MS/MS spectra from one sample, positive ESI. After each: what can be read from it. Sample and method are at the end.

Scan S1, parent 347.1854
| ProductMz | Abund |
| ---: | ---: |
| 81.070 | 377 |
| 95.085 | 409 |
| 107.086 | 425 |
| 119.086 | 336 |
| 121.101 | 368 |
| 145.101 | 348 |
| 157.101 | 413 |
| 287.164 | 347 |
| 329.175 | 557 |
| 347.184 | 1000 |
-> Composition C20H27O5+; not identified further. RT = 515 s.
Peaks: 81.070 = C6H9+; 95.085 = C7H11+; 107.086 = C8H11+; 119.086 = C9H11+; 121.101 = C9H13+; 145.101 = C11H13+; 157.101 = C12H13+; 287.164 = C18H23O3+ (loss of C2H4O2); 329.175 = C20H25O4+ (loss of H2O); 347.184 = C20H27O5+ (precursor)

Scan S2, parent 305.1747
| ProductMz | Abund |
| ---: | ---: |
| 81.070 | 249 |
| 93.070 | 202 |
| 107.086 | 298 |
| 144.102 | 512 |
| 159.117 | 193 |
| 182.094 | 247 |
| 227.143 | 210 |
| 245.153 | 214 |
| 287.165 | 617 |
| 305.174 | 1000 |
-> Composition C18H25O4+; not identified further. RT = 516 s.
Peaks: 81.070 = C6H9+; 93.070 = C7H9+; 107.086 = C8H11+; 159.117 = C12H15+; 182.094 = C10H14O3+•; 227.143 = C16H19O+ (loss of C2H6O3); 245.153 = C16H21O2+ (loss of C2H4O2); 287.165 = C18H23O3+ (loss of H2O); 305.174 = C18H25O4+ (precursor)

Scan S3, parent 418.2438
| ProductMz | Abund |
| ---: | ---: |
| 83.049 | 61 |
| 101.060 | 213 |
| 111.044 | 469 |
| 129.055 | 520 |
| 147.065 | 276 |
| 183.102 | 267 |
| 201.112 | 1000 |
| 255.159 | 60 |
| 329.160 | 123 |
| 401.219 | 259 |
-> Composition C20H36NO8+; not identified further. RT = 516 s.
Peaks: 83.049 = C5H7O+; 101.060 = C5H9O2+; 111.044 = C6H7O2+; 129.055 = C6H9O3+; 147.065 = C6H11O4+; 183.102 = C10H15O3+; 201.112 = C10H17O4+; 255.159 = C14H23O4+; 329.160 = C16H25O7+ (loss of C4H11NO)

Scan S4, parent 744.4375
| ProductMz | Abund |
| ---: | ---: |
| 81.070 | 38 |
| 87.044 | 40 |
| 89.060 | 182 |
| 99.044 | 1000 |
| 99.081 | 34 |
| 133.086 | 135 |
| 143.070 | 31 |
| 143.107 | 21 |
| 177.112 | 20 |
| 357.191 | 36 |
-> Likely formula C34H62O16 ([M+NH4]+, ion C34H66NO16+). RT = 517 s.
Peaks: 87.044 = C4H7O2+; 89.060 = C4H9O2+; 99.044 = C5H7O2+; 133.086 = C6H13O3+

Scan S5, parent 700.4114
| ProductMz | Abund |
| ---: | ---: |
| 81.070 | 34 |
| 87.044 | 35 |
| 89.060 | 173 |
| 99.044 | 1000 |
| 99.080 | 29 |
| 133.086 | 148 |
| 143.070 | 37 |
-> Likely formula C32H58O15 ([M+NH4]+, ion C32H62NO15+). Class: Carboxylic acids and derivatives. RT = 518 s.
Peaks: 89.060 = C4H9O2+; 99.044 = C5H7O2+; 133.086 = C6H13O3+

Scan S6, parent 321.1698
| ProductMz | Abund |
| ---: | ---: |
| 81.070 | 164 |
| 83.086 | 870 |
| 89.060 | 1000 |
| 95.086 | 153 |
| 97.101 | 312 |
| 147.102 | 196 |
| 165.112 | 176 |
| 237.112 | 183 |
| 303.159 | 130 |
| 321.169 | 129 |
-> Likely formula C18H24O5 ([M+H]+, ion C18H25O5+). RT = 521 s.
Peaks: 81.070 = C6H9+; 83.086 = C6H11+; 95.086 = C7H11+; 97.101 = C7H13+; 147.102 = C7H15O3+; 165.112 = C7H17O4+; 237.112 = C13H17O4+ (loss of C5H8O); 303.159 = C18H23O4+ (loss of H2O); 321.169 = C18H25O5+ (precursor)

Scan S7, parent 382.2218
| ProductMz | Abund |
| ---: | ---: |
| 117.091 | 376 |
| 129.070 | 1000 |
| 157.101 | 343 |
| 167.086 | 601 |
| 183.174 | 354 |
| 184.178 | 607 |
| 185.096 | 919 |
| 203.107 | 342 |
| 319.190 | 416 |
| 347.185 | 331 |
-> Likely formula C20H28O6 ([M+NH4]+, ion C20H32NO6+). RT = 521 s.
Peaks: 117.091 = C6H13O2+; 129.070 = C10H9+; 157.101 = C12H13+; 167.086 = C13H11+; 183.174 = C12H23O+; 185.096 = C13H13O+; 203.107 = C13H15O2+; 319.190 = C19H27O4+ (loss of CH5NO2); 347.185 = C20H27O5+ (loss of H2O + NH3)

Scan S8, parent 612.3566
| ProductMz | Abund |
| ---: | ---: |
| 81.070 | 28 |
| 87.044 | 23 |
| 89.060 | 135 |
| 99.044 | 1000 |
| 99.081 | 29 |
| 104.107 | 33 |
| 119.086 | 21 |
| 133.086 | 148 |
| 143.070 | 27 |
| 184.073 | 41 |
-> Likely formula C28H50O13 ([M+NH4]+, ion C28H54NO13+). RT = 522 s.
Peaks: 89.060 = C4H9O2+; 99.044 = C5H7O2+; 133.086 = C6H13O3+

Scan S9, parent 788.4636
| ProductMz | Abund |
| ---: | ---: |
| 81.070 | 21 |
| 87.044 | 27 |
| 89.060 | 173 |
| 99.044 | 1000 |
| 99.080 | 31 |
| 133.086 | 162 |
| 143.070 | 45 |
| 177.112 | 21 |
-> Likely formula C36H66O17 ([M+NH4]+, ion C36H70NO17+). RT = 524 s.
Peaks: 89.060 = C4H9O2+; 99.044 = C5H7O2+; 133.086 = C6H13O3+; 143.070 = C7H11O3+

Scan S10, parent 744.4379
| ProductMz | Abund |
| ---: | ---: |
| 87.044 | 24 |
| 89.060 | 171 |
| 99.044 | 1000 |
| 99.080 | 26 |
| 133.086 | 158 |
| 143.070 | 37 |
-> Likely formula C34H62O16 ([M+NH4]+, ion C34H66NO16+). RT = 525 s.
Peaks: 89.060 = C4H9O2+; 99.044 = C5H7O2+; 133.086 = C6H13O3+

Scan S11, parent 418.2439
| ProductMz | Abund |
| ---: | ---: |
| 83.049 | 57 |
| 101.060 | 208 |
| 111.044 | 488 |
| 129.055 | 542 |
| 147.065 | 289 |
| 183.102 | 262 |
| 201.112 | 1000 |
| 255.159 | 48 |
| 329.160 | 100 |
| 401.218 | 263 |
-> Composition C20H36NO8+; not identified further. RT = 528 s.
Peaks: 83.049 = C5H7O+; 101.060 = C5H9O2+; 111.044 = C6H7O2+; 129.055 = C6H9O3+; 147.065 = C6H11O4+; 183.102 = C10H15O3+; 201.112 = C10H17O4+; 255.159 = C14H23O4+; 329.160 = C16H25O7+ (loss of C4H11NO)

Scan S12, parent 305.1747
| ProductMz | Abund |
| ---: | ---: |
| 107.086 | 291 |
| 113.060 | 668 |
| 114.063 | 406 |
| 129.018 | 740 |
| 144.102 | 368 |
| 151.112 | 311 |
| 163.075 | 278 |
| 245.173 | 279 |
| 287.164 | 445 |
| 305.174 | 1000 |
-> Composition C18H25O4+; not identified further. RT = 528 s.
Peaks: 107.086 = C8H11+; 113.060 = C6H9O2+; 129.018 = C5H5O4+; 151.112 = C10H15O+; 163.075 = C10H11O2+; 287.164 = C18H23O3+ (loss of H2O); 305.174 = C18H25O4+ (precursor)

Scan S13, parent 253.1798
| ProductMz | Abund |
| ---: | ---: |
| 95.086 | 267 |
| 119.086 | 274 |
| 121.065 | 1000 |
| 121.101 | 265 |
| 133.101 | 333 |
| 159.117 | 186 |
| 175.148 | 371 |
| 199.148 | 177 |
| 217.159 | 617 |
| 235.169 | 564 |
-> Likely formula C15H24O3 ([M+H]+, ion C15H25O3+). RT = 530 s.
Peaks: 95.086 = C7H11+; 119.086 = C9H11+; 121.065 = C8H9O+; 121.101 = C9H13+; 133.101 = C10H13+; 159.117 = C12H15+ (loss of C3H10O3); 175.148 = C13H19+ (loss of C2H6O3); 199.148 = C15H19+ (loss of 3 H2O); 217.159 = C15H21O+ (loss of 2 H2O); 235.169 = C15H23O2+ (loss of H2O)

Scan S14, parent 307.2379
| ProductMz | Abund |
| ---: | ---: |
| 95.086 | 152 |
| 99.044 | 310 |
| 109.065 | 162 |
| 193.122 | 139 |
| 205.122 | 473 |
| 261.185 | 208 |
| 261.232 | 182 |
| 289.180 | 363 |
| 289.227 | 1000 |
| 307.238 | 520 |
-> Composition C18H31N2O2+; not identified further. RT = 530 s.
Peaks: 95.086 = C7H11+; 99.044 = C5H7O2+; 109.065 = C7H9O+; 193.122 = C12H17O2+; 205.122 = C13H17O2+; 261.185 = C17H25O2+ (loss of CH6N2); 261.232 = C17H29N2+ (loss of CH2O2); 289.227 = C18H29N2O+ (loss of H2O); 307.238 = C18H31N2O2+ (precursor)

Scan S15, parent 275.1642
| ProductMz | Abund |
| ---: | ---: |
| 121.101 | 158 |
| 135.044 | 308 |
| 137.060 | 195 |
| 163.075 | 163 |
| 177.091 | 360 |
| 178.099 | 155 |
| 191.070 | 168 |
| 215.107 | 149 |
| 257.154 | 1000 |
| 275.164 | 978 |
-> Composition C17H23O3+; not identified further. RT = 531 s.
Peaks: 121.101 = C9H13+; 135.044 = C8H7O2+; 137.060 = C8H9O2+; 163.075 = C10H11O2+; 177.091 = C11H13O2+ (loss of C6H10O); 178.099 = C11H14O2+•; 191.070 = C11H11O3+ (loss of C6H12); 215.107 = C14H15O2+ (loss of C3H8O); 257.154 = C17H21O2+ (loss of H2O); 275.164 = C17H23O3+ (precursor)

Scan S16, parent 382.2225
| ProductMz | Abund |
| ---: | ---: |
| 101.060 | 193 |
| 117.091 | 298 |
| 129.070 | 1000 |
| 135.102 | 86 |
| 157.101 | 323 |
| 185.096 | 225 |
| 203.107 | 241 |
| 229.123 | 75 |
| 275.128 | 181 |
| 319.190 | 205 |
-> Likely formula C20H28O6 ([M+NH4]+, ion C20H32NO6+). RT = 531 s.
Peaks: 101.060 = C5H9O2+; 117.091 = C6H13O2+; 129.070 = C10H9+; 135.102 = C6H15O3+; 157.101 = C12H13+; 185.096 = C13H13O+; 203.107 = C13H15O2+; 319.190 = C19H27O4+ (loss of CH5NO2)

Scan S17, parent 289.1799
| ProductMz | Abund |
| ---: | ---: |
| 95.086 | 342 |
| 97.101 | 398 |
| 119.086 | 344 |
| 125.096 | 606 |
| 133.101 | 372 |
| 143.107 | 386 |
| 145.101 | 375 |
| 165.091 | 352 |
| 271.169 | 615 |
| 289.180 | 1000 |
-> Composition C18H25O3+; not identified further. RT = 532 s.
Peaks: 95.086 = C7H11+; 97.101 = C7H13+; 119.086 = C9H11+; 125.096 = C8H13O+; 133.101 = C10H13+; 143.107 = C8H15O2+; 145.101 = C11H13+; 165.091 = C10H13O2+; 271.169 = C18H23O2+ (loss of H2O); 289.180 = C18H25O3+ (precursor)

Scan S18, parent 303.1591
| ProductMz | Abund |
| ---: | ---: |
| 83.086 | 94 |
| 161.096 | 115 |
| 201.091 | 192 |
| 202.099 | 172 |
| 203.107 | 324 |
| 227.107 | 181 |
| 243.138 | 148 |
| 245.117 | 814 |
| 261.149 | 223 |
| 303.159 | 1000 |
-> Composition C18H23O4+; not identified further. RT = 532 s.
Peaks: 83.086 = C6H11+; 161.096 = C11H13O+; 201.091 = C13H13O2+; 202.099 = C13H14O2+•; 203.107 = C13H15O2+; 227.107 = C15H15O2+ (loss of C3H8O2); 243.138 = C16H19O2+ (loss of C2H4O2); 245.117 = C15H17O3+ (loss of C3H6O); 261.149 = C16H21O3+ (loss of C2H2O); 303.159 = C18H23O4+ (precursor)

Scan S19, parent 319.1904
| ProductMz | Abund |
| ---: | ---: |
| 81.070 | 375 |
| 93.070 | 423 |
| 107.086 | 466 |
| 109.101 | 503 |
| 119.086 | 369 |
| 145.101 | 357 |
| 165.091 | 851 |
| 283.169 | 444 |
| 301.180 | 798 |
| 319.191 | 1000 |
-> Composition C19H27O4+; not identified further. RT = 533 s.
Peaks: 81.070 = C6H9+; 93.070 = C7H9+; 107.086 = C8H11+; 109.101 = C8H13+; 119.086 = C9H11+; 145.101 = C11H13+; 165.091 = C10H13O2+; 283.169 = C19H23O2+ (loss of 2 H2O); 301.180 = C19H25O3+ (loss of H2O); 319.191 = C19H27O4+ (precursor)

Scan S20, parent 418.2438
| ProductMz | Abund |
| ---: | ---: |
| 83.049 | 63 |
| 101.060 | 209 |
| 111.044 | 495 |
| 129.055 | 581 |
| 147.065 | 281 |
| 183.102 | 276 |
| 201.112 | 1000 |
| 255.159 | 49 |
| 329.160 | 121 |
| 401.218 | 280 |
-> Composition C20H36NO8+; not identified further. RT = 534 s.
Peaks: 83.049 = C5H7O+; 101.060 = C5H9O2+; 111.044 = C6H7O2+; 129.055 = C6H9O3+; 147.065 = C6H11O4+; 183.102 = C10H15O3+; 201.112 = C10H17O4+; 255.159 = C14H23O4+; 329.160 = C16H25O7+ (loss of C4H11NO); 401.218 = C20H33O8+ (loss of NH3)

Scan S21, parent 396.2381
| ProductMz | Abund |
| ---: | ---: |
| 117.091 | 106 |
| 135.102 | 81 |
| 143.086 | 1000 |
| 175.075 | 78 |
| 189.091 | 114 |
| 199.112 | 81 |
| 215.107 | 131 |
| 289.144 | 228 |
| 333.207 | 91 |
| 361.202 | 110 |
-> Likely formula C21H30O6 ([M+NH4]+, ion C21H34NO6+). RT = 534 s.
Peaks: 117.091 = C6H13O2+; 135.102 = C6H15O3+; 143.086 = C11H11+; 175.075 = C11H11O2+; 189.091 = C12H13O2+; 199.112 = C14H15O+; 215.107 = C14H15O2+; 333.207 = C20H29O4+ (loss of CH5NO2); 361.202 = C21H29O5+ (loss of H2O + NH3)

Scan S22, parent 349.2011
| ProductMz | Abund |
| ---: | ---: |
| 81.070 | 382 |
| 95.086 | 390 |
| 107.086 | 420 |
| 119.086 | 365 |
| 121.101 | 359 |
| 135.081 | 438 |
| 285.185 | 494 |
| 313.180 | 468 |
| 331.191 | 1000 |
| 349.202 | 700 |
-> Likely formula C20H28O5 ([M+H]+, ion C20H29O5+). RT = 536 s.
Peaks: 81.070 = C6H9+; 95.086 = C7H11+; 107.086 = C8H11+; 119.086 = C9H11+; 121.101 = C9H13+; 135.081 = C9H11O+; 285.185 = C19H25O2+ (loss of CH2O2 + H2O); 313.180 = C20H25O3+ (loss of 2 H2O); 331.191 = C20H27O4+ (loss of H2O); 349.202 = C20H29O5+ (precursor)

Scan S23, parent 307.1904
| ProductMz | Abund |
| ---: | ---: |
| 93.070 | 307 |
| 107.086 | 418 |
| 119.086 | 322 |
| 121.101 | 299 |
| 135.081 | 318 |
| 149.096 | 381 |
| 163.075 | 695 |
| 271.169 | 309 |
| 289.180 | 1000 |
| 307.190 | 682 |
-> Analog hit: parthenolide | C=C1C(=O)OC2C1CCC(C)=CCCC1(C)OC21 | [M+H]+ | delta +58.0419 | +C3H6O. Ion C18H27O4+, neutral C18H26O4. The formula is firmer than the structure. RT = 537 s.
Peaks: 93.070 = C7H9+; 107.086 = C8H11+; 119.086 = C9H11+; 121.101 = C9H13+; 149.096 = C10H13O+; 271.169 = C18H23O2+ (loss of 2 H2O); 289.180 = C18H25O3+ (loss of H2O); 307.190 = C18H27O4+ (precursor)

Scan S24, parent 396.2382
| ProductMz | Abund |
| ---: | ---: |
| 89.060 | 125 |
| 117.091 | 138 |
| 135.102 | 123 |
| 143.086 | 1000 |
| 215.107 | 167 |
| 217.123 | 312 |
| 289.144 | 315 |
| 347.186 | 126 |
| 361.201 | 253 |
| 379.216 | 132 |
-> Likely formula C21H30O6 ([M+NH4]+, ion C21H34NO6+). RT = 540 s.
Peaks: 117.091 = C6H13O2+; 135.102 = C6H15O3+; 143.086 = C11H11+; 215.107 = C14H15O2+; 217.123 = C14H17O2+; 347.186 = C20H27O5+ (loss of CH7NO); 361.201 = C21H29O5+ (loss of H2O + NH3)

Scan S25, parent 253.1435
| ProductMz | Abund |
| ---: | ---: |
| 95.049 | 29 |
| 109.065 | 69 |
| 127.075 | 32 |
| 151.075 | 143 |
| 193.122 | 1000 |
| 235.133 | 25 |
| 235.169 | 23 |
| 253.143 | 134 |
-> Likely formula C14H20O4 ([M+H]+, ion C14H21O4+). RT = 542 s.
Peaks: 109.065 = C7H9O+; 151.075 = C9H11O2+; 193.122 = C12H17O2+ (loss of C2H4O2); 253.143 = C14H21O4+ (precursor)

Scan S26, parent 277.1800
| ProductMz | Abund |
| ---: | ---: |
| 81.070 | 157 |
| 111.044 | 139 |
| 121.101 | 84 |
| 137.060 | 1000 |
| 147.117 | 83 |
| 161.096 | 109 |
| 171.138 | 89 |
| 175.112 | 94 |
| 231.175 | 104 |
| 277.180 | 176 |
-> Composition C17H25O3+; not identified further. RT = 544 s.
Peaks: 81.070 = C6H9+; 111.044 = C6H7O2+; 121.101 = C9H13+; 137.060 = C8H9O2+; 147.117 = C11H15+; 161.096 = C11H13O+; 171.138 = C10H19O2+; 175.112 = C12H15O+; 231.175 = C16H23O+ (loss of CH2O2); 277.180 = C17H25O3+ (precursor)

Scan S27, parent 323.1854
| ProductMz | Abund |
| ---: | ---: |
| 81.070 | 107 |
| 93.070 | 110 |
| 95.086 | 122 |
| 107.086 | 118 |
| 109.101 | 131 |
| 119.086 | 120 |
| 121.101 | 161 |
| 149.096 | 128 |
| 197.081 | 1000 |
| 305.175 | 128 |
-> Likely formula C18H26O5 ([M+H]+, ion C18H27O5+). RT = 544 s.
Peaks: 81.070 = C6H9+; 93.070 = C7H9+; 95.086 = C7H11+; 107.086 = C8H11+; 109.101 = C8H13+; 119.086 = C9H11+; 121.101 = C9H13+; 149.096 = C10H13O+; 197.081 = C10H13O4+; 305.175 = C18H25O4+ (loss of H2O)
Possible structures for C18H26O5 [M+H]+ (probability): COC1=C(OC)C(=O)C(CCCCCCCCC=O)=C(C)C1=O 7%; C=C(C)C(O)CCC(C)=CCc1oc(OC)c(OC)c(=O)c1C 5%; COc1c(O)c(C)c(CC=C(C)CCCC(C)=O)c(O)c1OC (in silico) 3%; not listed 85%

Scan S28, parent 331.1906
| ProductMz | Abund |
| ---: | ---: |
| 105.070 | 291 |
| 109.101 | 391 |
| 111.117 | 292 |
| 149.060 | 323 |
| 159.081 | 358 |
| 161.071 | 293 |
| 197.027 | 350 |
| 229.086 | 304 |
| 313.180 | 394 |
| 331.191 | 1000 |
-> Composition C20H27O4+; not identified further. RT = 545 s.
Peaks: 105.070 = C8H9+; 109.101 = C8H13+; 111.117 = C8H15+; 149.060 = C9H9O2+; 159.081 = C11H11O+; 229.086 = C14H13O3+; 313.180 = C20H25O3+ (loss of H2O); 331.191 = C20H27O4+ (precursor)

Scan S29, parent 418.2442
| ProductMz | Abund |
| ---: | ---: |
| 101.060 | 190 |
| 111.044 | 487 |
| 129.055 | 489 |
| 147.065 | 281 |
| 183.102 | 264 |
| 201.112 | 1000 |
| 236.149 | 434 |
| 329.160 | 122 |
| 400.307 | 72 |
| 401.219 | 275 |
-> Composition C20H36NO8+; not identified further. RT = 546 s.
Peaks: 101.060 = C5H9O2+; 111.044 = C6H7O2+; 129.055 = C6H9O3+; 147.065 = C6H11O4+; 183.102 = C10H15O3+; 201.112 = C10H17O4+; 236.149 = C10H22NO5+; 329.160 = C16H25O7+ (loss of C4H11NO)

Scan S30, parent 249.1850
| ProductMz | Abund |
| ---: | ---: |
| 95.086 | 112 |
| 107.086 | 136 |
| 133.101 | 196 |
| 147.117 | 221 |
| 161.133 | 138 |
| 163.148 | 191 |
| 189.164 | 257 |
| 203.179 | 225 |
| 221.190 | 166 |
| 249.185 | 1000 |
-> Composition C16H25O2+; not identified further. RT = 547 s.
Peaks: 95.086 = C7H11+; 107.086 = C8H11+; 133.101 = C10H13+; 147.117 = C11H15+; 161.133 = C12H17+ (loss of C4H8O2); 163.148 = C12H19+ (loss of C4H6O2); 189.164 = C14H21+ (loss of C2H4O2); 203.179 = C15H23+ (loss of CH2O2); 221.190 = C15H25O+ (loss of CO); 249.185 = C16H25O2+ (precursor)

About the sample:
Source given for the study: environmental samples
Acquired on: Q Exactive
Study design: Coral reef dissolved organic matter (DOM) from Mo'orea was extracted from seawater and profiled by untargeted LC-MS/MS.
Method: Q Exactive LC-MS/MS, PPL extract
Material: seawater DOM (PPL extract)
Setting: coral reef, Mo'orea
Title: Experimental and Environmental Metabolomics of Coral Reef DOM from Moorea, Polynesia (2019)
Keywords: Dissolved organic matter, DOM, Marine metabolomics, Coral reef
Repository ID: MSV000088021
